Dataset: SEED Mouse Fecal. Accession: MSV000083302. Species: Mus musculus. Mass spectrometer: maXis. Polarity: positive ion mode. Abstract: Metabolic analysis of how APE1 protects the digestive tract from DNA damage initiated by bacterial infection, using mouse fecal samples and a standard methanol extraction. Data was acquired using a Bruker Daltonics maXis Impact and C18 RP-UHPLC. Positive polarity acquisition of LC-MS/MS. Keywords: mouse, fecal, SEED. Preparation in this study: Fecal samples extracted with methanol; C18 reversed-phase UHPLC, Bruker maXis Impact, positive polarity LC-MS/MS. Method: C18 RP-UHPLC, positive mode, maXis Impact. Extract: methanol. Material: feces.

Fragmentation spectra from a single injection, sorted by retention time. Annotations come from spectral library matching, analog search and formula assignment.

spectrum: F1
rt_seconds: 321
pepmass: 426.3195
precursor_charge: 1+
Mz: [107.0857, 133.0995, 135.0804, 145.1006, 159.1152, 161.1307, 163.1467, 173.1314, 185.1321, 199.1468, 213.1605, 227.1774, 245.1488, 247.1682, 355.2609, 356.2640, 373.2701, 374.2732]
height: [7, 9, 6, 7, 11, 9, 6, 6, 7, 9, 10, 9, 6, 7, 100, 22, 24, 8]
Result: [M+NH4]+ of C24H40O5. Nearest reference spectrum cholic acid, CC(CCC(=O)O)C1CCC2C3C(O)CC4CC(O)CCC4(C)C3CC(O)C12C; the fit is partial, so an isomer is as likely. Belongs to Lipids and lipid-like molecules > Steroids and steroid derivatives.
Annotated peaks: 373.2701 = C24H37O3+; 355.2609 = C24H35O2+; 227.1774 = C17H23+; 199.1468 = C15H19+; 185.1321 = C14H17+; 173.1314 = C13H17+; 161.1307 = C12H17+; 159.1152 = C12H15+; 145.1006 = C11H13+; 133.0995 = C10H13+; 107.0857 = C8H11+

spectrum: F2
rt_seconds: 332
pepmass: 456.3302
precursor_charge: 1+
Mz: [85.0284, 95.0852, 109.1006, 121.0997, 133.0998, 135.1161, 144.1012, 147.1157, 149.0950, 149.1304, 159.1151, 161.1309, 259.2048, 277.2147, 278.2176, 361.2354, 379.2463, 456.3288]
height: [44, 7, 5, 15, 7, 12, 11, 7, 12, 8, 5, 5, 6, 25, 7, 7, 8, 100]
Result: acylcarnitine; CAR 18:2;O2; C25H45NO6; [M+H]+.
Annotated peaks: 456.3288 = C25H46NO6+ precursor; 379.2463 = C22H35O5+; 361.2354 = C22H33O4+; 277.2147 = C18H29O2+; 161.1309 = C12H17+; 159.1151 = C12H15+; 149.1304 = C11H17+; 149.0950 = C10H13O+; 147.1157 = C11H15+; 144.1012 = C7H14NO2+; 135.1161 = C10H15+; 133.0998 = C10H13+; 121.0997 = C9H13+; 109.1006 = C8H13+; 95.0852 = C7H11+; 85.0284 = C4H5O2+

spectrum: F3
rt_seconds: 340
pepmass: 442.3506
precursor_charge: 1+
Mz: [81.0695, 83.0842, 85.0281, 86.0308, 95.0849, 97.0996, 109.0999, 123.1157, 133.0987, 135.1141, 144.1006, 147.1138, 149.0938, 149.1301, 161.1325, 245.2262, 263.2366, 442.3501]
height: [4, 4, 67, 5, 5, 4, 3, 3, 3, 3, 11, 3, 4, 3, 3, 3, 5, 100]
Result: Fragments are those of a acylcarnitine. Mass fits CAR 18:1;O, C25H47NO5, as [M+H]+.
Annotated peaks: 442.3501 = C25H48NO5+ precursor; 263.2366 = C18H31O+; 161.1325 = C12H17+; 149.1301 = C11H17+; 149.0938 = C10H13O+; 144.1006 = C7H14NO2+; 109.0999 = C8H13+; 97.0996 = C7H13+; 95.0849 = C7H11+; 85.0281 = C4H5O2+; 83.0842 = C6H11+; 81.0695 = C6H9+

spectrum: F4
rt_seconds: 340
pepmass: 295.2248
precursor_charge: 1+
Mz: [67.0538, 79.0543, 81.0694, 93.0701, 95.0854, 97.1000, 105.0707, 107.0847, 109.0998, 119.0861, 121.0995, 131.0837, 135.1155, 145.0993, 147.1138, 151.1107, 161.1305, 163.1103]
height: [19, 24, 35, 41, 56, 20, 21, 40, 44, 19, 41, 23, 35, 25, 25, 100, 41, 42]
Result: Ion C18H31O3+, likely [M+H]+ of C18H30O3; structure open. Estimated probability 0.79.
Annotated peaks: 163.1103 = C11H15O+; 161.1305 = C12H17+; 151.1107 = C10H15O+; 145.0993 = C11H13+; 135.1155 = C10H15+; 131.0837 = C10H11+; 121.0995 = C9H13+; 119.0861 = C9H11+; 109.0998 = C8H13+; 107.0847 = C8H11+; 105.0707 = C8H9+; 97.1000 = C7H13+; 95.0854 = C7H11+; 93.0701 = C7H9+; 81.0694 = C6H9+; 79.0543 = C6H7+; 67.0538 = C5H7+

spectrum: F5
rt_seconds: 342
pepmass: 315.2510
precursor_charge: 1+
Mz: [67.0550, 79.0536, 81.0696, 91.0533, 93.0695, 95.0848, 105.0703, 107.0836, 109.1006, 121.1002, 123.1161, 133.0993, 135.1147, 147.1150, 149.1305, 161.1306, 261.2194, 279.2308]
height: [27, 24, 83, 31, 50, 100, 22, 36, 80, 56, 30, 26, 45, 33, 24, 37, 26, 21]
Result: Ion C18H35O4+, likely [M+H]+ of C18H34O4; structure open. Estimated probability 0.87.
Candidates for C18H34O4 [M+H]+, with the chance of each: 18-hydroxy-(9,10)-epoxy-octadecanoate, O=C(O)CCCCCCCC1OC1CCCCCCCCO, p=0.11; none of these, p=0.89
Annotated peaks: 279.2308 = C18H31O2+; 261.2194 = C18H29O+; 161.1306 = C12H17+; 149.1305 = C11H17+; 147.1150 = C11H15+; 135.1147 = C10H15+; 133.0993 = C10H13+; 123.1161 = C9H15+; 121.1002 = C9H13+; 109.1006 = C8H13+; 107.0836 = C8H11+; 105.0703 = C8H9+; 95.0848 = C7H11+; 93.0695 = C7H9+; 91.0533 = C7H7+; 81.0696 = C6H9+; 79.0536 = C6H7+; 67.0550 = C5H7+

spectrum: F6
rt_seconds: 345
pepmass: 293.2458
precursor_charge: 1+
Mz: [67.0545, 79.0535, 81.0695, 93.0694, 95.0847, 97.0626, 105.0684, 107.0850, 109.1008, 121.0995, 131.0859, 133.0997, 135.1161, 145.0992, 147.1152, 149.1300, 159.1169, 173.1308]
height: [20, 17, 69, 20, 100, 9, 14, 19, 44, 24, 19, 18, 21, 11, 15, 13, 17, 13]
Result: Ion C19H33O2+, likely [M+H]+ of C19H32O2; structure open. Likely class: Fatty Acyls. Estimated probability 0.91.
Annotated peaks: 159.1169 = C12H15+; 147.1152 = C11H15+; 145.0992 = C11H13+; 135.1161 = C10H15+; 133.0997 = C10H13+; 131.0859 = C10H11+; 121.0995 = C9H13+; 109.1008 = C8H13+; 107.0850 = C8H11+; 105.0684 = C8H9+; 95.0847 = C7H11+; 93.0694 = C7H9+; 81.0695 = C6H9+; 79.0535 = C6H7+; 67.0545 = C5H7+

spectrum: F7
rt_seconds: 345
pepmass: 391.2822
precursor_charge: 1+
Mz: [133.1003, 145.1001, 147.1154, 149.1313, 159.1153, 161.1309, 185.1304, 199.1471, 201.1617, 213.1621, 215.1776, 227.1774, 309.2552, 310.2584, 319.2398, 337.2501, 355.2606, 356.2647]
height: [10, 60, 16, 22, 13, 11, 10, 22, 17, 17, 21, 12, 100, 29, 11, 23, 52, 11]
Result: Neutral formula C24H38O4 ([M+H]+); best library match 12-Ketolithocholic acid, SMILES CC(CCC(=O)O)C1CCC2C3CCC4CC(O)CCC4(C)C3CC(=O)C12C. Class: Steroids and steroid derivatives.
Annotated peaks: 355.2606 = C24H35O2+; 337.2501 = C24H33O+; 319.2398 = C24H31+; 309.2552 = C23H33+; 227.1774 = C17H23+; 215.1776 = C16H23+; 213.1621 = C16H21+; 201.1617 = C15H21+; 199.1471 = C15H19+; 185.1304 = C14H17+; 161.1309 = C12H17+; 159.1153 = C12H15+; 149.1313 = C11H17+; 147.1154 = C11H15+; 145.1001 = C11H13+; 133.1003 = C10H13+

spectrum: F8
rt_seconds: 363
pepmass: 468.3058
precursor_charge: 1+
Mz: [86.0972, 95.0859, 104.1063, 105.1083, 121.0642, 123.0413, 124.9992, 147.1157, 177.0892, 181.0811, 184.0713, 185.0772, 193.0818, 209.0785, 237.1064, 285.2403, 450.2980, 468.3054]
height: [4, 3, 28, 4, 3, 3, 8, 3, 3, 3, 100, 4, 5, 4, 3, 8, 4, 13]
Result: Lipid: LPC 14:0 (C22H46NO7P, [M+H]+).
Annotated peaks: 468.3054 = C22H47NO7P+ precursor; 450.2980 = C22H45NO6P+; 285.2403 = C17H33O3+; 184.0713 = C5H15NO4P+; 124.9992 = C2H6O4P+; 104.1063 = C5H14NO+; 86.0972 = C5H12N+

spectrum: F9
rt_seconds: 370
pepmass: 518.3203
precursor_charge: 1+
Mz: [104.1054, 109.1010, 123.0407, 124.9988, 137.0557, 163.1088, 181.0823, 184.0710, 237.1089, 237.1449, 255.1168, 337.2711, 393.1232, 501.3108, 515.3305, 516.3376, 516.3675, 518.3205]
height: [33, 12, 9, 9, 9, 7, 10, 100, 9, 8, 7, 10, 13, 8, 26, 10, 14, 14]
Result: Level 3: LPC 18:3 | C26H48NO7P | [M+H]+.
Annotated peaks: 518.3205 = C26H49NO7P+ precursor; 337.2711 = C21H37O3+; 255.1168 = C20H15+; 237.1449 = C14H21O3+; 237.1089 = C13H17O4+; 184.0710 = C5H15NO4P+; 124.9988 = C2H6O4P+; 109.1010 = C8H13+; 104.1054 = C5H14NO+

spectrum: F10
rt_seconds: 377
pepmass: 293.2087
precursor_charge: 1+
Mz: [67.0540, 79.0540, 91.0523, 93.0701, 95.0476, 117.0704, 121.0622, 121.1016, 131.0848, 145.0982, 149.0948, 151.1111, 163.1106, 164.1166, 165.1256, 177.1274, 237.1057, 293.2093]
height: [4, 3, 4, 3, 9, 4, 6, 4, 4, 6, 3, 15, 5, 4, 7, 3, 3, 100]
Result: The ion is C18H29O3+. Estimated probability 1.00.
Annotated peaks: 293.2093 = C18H29O3+ precursor; 177.1274 = C12H17O+; 165.1256 = C11H17O+; 163.1106 = C11H15O+; 151.1111 = C10H15O+; 149.0948 = C10H13O+; 131.0848 = C10H11+; 121.1016 = C9H13+; 117.0704 = C9H9+; 95.0476 = C6H7O+; 93.0701 = C7H9+; 91.0523 = C7H7+; 79.0540 = C6H7+; 67.0540 = C5H7+

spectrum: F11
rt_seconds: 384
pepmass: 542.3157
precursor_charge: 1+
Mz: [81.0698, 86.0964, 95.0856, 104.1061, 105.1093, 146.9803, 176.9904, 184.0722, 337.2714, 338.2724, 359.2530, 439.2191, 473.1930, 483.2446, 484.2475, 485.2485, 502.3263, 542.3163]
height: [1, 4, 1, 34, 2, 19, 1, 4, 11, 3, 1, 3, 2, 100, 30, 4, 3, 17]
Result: Ion C26H50NNaO7P+, likely [M+Na]+ of C26H50NO7P; structure open. Likely class: Glycerophospholipids. Estimated probability 0.99.
Annotated peaks: 542.3163 = C26H50NNaO7P+ precursor; 483.2446 = C23H41NaO7P+; 146.9803 = C2H5NaO4P+; 104.1061 = C5H14NO+; 86.0964 = C5H12N+

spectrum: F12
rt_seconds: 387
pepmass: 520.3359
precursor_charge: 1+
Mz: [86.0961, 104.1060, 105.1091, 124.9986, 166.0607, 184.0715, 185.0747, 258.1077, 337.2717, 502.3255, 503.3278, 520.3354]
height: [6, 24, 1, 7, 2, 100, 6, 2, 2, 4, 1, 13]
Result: Level 3: LPC 18:2 | C26H50NO7P | [M+H]+.
Annotated peaks: 520.3354 = C26H51NO7P+ precursor; 184.0715 = C5H15NO4P+; 124.9986 = C2H6O4P+; 104.1060 = C5H14NO+; 86.0961 = C5H12N+

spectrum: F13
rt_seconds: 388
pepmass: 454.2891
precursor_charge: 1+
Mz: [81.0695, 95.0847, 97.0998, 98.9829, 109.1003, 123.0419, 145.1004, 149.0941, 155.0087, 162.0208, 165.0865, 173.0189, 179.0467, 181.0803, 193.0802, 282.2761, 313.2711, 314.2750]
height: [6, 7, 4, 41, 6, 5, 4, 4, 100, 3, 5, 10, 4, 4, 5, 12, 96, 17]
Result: LPE 16:0, C21H44NO7P, [M+H]+; lysophosphatidylethanolamine by its class-specific fragments.
Annotated peaks: 313.2711 = C19H37O3+; 282.2761 = C18H36NO+; 173.0189 = C3H10O6P+; 155.0087 = C3H8O5P+; 145.1004 = C11H13+; 123.0419 = C7H7O2+; 109.1003 = C8H13+; 98.9829 = H4O4P+; 95.0847 = C7H11+; 81.0695 = C6H9+

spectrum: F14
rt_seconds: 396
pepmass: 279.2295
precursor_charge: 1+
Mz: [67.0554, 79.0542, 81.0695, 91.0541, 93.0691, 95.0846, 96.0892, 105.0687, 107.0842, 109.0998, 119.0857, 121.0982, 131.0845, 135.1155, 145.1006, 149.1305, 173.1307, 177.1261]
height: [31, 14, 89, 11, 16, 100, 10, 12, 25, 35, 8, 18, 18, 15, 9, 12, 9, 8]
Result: The ion is C18H31O2+. Likely class: Fatty Acyls. Estimated probability 1.00.
Annotated peaks: 177.1261 = C12H17O+; 149.1305 = C11H17+; 145.1006 = C11H13+; 135.1155 = C10H15+; 131.0845 = C10H11+; 119.0857 = C9H11+; 109.0998 = C8H13+; 107.0842 = C8H11+; 105.0687 = C8H9+; 95.0846 = C7H11+; 93.0691 = C7H9+; 91.0541 = C7H7+; 81.0695 = C6H9+; 79.0542 = C6H7+; 67.0554 = C5H7+

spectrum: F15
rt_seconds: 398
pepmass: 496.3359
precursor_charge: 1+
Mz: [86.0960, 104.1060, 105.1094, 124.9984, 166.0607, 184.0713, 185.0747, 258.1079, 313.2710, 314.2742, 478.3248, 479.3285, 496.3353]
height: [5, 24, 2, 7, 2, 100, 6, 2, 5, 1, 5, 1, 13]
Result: Level 3: LPC 16:0 | C24H50NO7P | [M+H]+.
Annotated peaks: 496.3353 = C24H51NO7P+ precursor; 478.3248 = C24H49NO6P+; 313.2710 = C19H37O3+; 184.0713 = C5H15NO4P+; 124.9984 = C2H6O4P+; 104.1060 = C5H14NO+; 86.0960 = C5H12N+

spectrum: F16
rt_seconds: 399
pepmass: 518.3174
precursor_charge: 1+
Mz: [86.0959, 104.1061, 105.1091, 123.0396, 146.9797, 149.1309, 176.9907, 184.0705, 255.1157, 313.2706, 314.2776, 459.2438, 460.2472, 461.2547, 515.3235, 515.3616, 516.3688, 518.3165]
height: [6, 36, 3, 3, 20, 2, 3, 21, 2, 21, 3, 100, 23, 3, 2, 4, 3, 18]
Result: C24H50NO7P, [M+Na]+: LPC 16:0 or an isomer (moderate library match). Branching and the place of the chain on the backbone are not determined. Belongs to lysophosphatidylcholine.
Annotated peaks: 518.3165 = C24H50NNaO7P+ precursor; 459.2438 = C21H41NaO7P+; 313.2706 = C19H37O3+; 176.9907 = C3H7NaO5P+; 149.1309 = C11H17+; 146.9797 = C2H5NaO4P+; 104.1061 = C5H14NO+; 86.0959 = C5H12N+

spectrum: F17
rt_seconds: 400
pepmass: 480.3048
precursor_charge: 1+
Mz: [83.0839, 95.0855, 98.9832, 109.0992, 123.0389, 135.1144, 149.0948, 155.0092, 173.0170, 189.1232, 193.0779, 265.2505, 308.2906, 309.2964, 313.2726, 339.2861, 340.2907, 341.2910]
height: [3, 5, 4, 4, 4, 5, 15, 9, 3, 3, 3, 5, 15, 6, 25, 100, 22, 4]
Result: Level 3: LPE 18:1 | C23H46NO7P | [M+H]+.
Annotated peaks: 339.2861 = C21H39O3+; 313.2726 = C19H37O3+; 308.2906 = C20H38NO+; 265.2505 = C18H33O+; 155.0092 = C3H8O5P+; 149.0948 = C10H13O+; 95.0855 = C7H11+

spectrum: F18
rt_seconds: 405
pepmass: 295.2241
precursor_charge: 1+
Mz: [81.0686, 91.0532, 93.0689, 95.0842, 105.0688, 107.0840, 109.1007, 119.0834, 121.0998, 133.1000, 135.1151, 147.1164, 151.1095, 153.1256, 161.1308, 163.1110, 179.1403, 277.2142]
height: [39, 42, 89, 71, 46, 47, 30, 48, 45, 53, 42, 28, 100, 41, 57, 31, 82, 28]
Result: Ion C18H31O3+, likely [M+H]+ of C18H30O3; structure open. Estimated probability 0.92.
Annotated peaks: 277.2142 = C18H29O2+; 163.1110 = C11H15O+; 161.1308 = C12H17+; 153.1256 = C10H17O+; 151.1095 = C10H15O+; 147.1164 = C11H15+; 135.1151 = C10H15+; 133.1000 = C10H13+; 121.0998 = C9H13+; 119.0834 = C9H11+; 109.1007 = C8H13+; 107.0840 = C8H11+; 105.0688 = C8H9+; 95.0842 = C7H11+; 93.0689 = C7H9+; 91.0532 = C7H7+; 81.0686 = C6H9+

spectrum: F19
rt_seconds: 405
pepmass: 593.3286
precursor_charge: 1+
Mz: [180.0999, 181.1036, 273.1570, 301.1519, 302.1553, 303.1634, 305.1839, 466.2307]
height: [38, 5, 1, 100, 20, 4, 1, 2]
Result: The ion is C33H45N4O6+. Likely class: Tetrapyrroles and derivatives. Estimated probability 1.00.
Annotated peaks: 303.1634 = C12H23N4O5+; 180.0999 = C10H14NO2+

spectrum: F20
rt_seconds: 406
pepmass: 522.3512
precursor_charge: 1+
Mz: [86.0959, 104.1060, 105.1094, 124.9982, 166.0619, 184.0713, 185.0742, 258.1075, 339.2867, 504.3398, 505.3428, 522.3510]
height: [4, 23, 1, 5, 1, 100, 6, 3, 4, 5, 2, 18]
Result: Lipid: LPC 18:1 (C26H52NO7P, [M+H]+).
Annotated peaks: 522.3510 = C26H53NO7P+ precursor; 504.3398 = C26H51NO6P+; 184.0713 = C5H15NO4P+; 124.9982 = C2H6O4P+; 104.1060 = C5H14NO+; 86.0959 = C5H12N+

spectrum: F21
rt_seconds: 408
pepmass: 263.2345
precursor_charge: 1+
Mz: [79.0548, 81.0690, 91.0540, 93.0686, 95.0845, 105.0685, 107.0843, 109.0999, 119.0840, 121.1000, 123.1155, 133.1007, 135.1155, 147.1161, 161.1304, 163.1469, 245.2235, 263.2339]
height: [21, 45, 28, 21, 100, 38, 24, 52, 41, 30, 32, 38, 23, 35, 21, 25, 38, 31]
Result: The ion is C18H31O+. Likely class: Fatty Acyls. Estimated probability 0.99.
Annotated peaks: 263.2339 = C18H31O+ precursor; 245.2235 = C18H29+; 163.1469 = C12H19+; 161.1304 = C12H17+; 147.1161 = C11H15+; 135.1155 = C10H15+; 133.1007 = C10H13+; 123.1155 = C9H15+; 121.1000 = C9H13+; 119.0840 = C9H11+; 109.0999 = C8H13+; 107.0843 = C8H11+; 105.0685 = C8H9+; 95.0845 = C7H11+; 93.0686 = C7H9+; 91.0540 = C7H7+; 81.0690 = C6H9+; 79.0548 = C6H7+

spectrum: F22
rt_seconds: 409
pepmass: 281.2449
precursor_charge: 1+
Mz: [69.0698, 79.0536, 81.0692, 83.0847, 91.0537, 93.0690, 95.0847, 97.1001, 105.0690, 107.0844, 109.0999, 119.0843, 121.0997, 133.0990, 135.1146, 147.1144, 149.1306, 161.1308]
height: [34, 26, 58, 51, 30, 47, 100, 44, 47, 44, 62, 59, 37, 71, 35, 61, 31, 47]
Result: The ion is C18H33O2+. Likely class: Fatty Acyls. Estimated probability 1.00.
Annotated peaks: 149.1306 = C11H17+; 135.1146 = C10H15+; 133.0990 = C10H13+; 121.0997 = C9H13+; 119.0843 = C9H11+; 109.0999 = C8H13+; 107.0844 = C8H11+; 105.0690 = C8H9+; 97.1001 = C7H13+; 95.0847 = C7H11+; 93.0690 = C7H9+; 91.0537 = C7H7+; 83.0847 = C6H11+; 81.0692 = C6H9+; 79.0536 = C6H7+; 69.0698 = C5H9+

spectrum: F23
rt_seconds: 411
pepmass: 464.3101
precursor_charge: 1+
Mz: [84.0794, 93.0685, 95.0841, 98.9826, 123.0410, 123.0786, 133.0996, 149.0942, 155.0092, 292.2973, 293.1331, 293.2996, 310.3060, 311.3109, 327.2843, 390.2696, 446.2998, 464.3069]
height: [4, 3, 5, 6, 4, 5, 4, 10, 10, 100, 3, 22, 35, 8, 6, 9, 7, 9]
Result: Ion C23H47NO6P+, likely [M+H]+ of C23H46NO6P; structure open. Likely class: Glycerophospholipids. Estimated probability 0.95.
Candidates for C23H46NO6P [M+H]+, with the chance of each: CCCCCC=CCC=CCCCCCCCCNCCOP(=O)(O)OCC(O)CO (in silico), p=0.14; none of these, p=0.86
Annotated peaks: 464.3069 = C23H47NO6P+ precursor; 446.2998 = C23H45NO5P+; 310.3060 = C20H40NO+; 292.2973 = C20H38N+; 155.0092 = C3H8O5P+; 149.0942 = C10H13O+; 133.0996 = C10H13+; 123.0786 = C8H11O+; 98.9826 = H4O4P+; 95.0841 = C7H11+; 84.0794 = C5H10N+

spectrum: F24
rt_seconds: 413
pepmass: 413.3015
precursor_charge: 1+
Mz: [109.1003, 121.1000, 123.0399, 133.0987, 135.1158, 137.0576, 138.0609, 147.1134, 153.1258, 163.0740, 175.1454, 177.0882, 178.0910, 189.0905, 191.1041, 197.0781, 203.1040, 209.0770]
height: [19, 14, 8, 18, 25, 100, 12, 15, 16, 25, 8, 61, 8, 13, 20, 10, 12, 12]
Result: The ion is C27H41O3+. Likely class: Prenol lipids. Estimated probability 1.00.
Candidates for C27H40O3 [M+H]+, with the chance of each: CC(=CCCC1(C)CCc2cc(O)cc(C)c2O1)CCC=C(C)CCC(=O)C(C)C, p=0.18; CC(=CCCC1(C)CCc2cc(O)cc(C)c2O1)CCCC(C)C(=O)C=CC(C)C, p=0.09; CC(C)=CC(O)CC(C)=CCCC(C)=CCCC1(C)CCc2cc(O)cc(C)c2O1, p=0.06; CC(=CCCC1(C)CCc2cc(O)cc(C)c2O1)CCC=C(C)CCC1OC1(C)C, p=0.05; CC(=CCCC(C)=CCCC(C)=CCCC1(C)CCc2cc(O)cc(C)c2O1)CO, p=0.03; none of these, p=0.59
Annotated peaks: 203.1040 = C13H15O2+; 191.1041 = C12H15O2+; 189.0905 = C12H13O2+; 163.0740 = C10H11O2+; 153.1258 = C10H17O+; 137.0576 = C8H9O2+; 135.1158 = C10H15+; 121.1000 = C9H13+; 109.1003 = C8H13+

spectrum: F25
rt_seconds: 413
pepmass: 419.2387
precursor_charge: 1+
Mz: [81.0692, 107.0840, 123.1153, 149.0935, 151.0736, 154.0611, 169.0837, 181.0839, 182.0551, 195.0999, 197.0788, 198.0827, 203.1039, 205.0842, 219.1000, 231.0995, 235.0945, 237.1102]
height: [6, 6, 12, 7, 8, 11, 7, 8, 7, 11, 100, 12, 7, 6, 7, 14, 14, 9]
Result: The ion is C24H35O6+. Likely class: Prenol lipids. Estimated probability 0.99.
Annotated peaks: 237.1102 = C13H17O4+; 235.0945 = C13H15O4+; 231.0995 = C14H15O3+; 219.1000 = C13H15O3+; 205.0842 = C12H13O3+; 203.1039 = C13H15O2+; 197.0788 = C10H13O4+; 195.0999 = C11H15O3+; 181.0839 = C10H13O3+; 169.0837 = C9H13O3+; 151.0736 = C9H11O2+; 123.1153 = C9H15+; 107.0840 = C8H11+; 81.0692 = C6H9+

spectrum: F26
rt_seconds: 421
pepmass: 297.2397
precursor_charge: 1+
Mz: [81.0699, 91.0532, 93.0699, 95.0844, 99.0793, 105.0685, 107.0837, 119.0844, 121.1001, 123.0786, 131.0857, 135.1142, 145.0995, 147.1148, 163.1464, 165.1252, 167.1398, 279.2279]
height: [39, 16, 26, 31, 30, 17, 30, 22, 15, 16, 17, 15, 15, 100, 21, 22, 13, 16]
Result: The ion is C18H33O3+. Estimated probability 1.00.
Annotated peaks: 279.2279 = C18H31O2+; 165.1252 = C11H17O+; 163.1464 = C12H19+; 147.1148 = C11H15+; 145.0995 = C11H13+; 131.0857 = C10H11+; 123.0786 = C8H11O+; 121.1001 = C9H13+; 119.0844 = C9H11+; 107.0837 = C8H11+; 105.0685 = C8H9+; 99.0793 = C6H11O+; 95.0844 = C7H11+; 93.0699 = C7H9+; 91.0532 = C7H7+; 81.0699 = C6H9+

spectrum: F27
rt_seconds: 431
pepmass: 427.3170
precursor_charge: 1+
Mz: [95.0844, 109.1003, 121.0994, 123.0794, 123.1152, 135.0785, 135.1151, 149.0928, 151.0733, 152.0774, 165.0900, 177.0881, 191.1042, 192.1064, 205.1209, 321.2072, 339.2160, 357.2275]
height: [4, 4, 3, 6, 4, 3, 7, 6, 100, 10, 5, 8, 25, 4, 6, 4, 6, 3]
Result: Tentative composition C28H43O3+. Likely class: Prenol lipids. Estimated probability 0.82.
Candidates for C28H42O3 [M+H]+, with the chance of each: 13'-Hydroxy-gamma-tocotrienol, CC(=CCCC(C)=CCCC(C)=CCCC1(C)CCc2cc(O)c(C)c(C)c2O1)CO, p=0.30; none of these, p=0.70
Annotated peaks: 205.1209 = C13H17O2+; 191.1042 = C12H15O2+; 165.0900 = C10H13O2+; 151.0733 = C9H11O2+; 135.1151 = C10H15+; 123.1152 = C9H15+; 123.0794 = C8H11O+; 109.1003 = C8H13+; 95.0844 = C7H11+

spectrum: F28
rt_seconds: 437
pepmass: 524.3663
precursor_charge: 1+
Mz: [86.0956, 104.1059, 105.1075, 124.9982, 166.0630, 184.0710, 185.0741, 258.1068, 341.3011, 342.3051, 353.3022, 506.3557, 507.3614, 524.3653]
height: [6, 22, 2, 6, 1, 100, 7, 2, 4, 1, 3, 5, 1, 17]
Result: Lipid: LPC 18:0 (C26H54NO7P, [M+H]+).
Annotated peaks: 524.3653 = C26H55NO7P+ precursor; 506.3557 = C26H53NO6P+; 341.3011 = C21H41O3+; 184.0710 = C5H15NO4P+; 124.9982 = C2H6O4P+; 104.1059 = C5H14NO+; 86.0956 = C5H12N+

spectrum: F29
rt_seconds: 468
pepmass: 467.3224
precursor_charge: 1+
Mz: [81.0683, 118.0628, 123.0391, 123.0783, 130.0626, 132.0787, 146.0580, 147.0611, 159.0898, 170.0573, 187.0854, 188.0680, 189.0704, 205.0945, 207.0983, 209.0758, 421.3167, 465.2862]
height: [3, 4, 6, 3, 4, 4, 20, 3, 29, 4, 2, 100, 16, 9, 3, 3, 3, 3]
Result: Lipid FA 18:2 amide of tryptophan (C29H42N2O3, [M+H]+), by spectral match. (N-acyl amide).
Annotated peaks: 421.3167 = C28H41N2O+; 205.0945 = C11H13N2O2+; 188.0680 = C11H10NO2+; 187.0854 = C11H11N2O+; 159.0898 = C10H11N2+; 146.0580 = C9H8NO+; 132.0787 = C9H10N+; 81.0683 = C6H9+
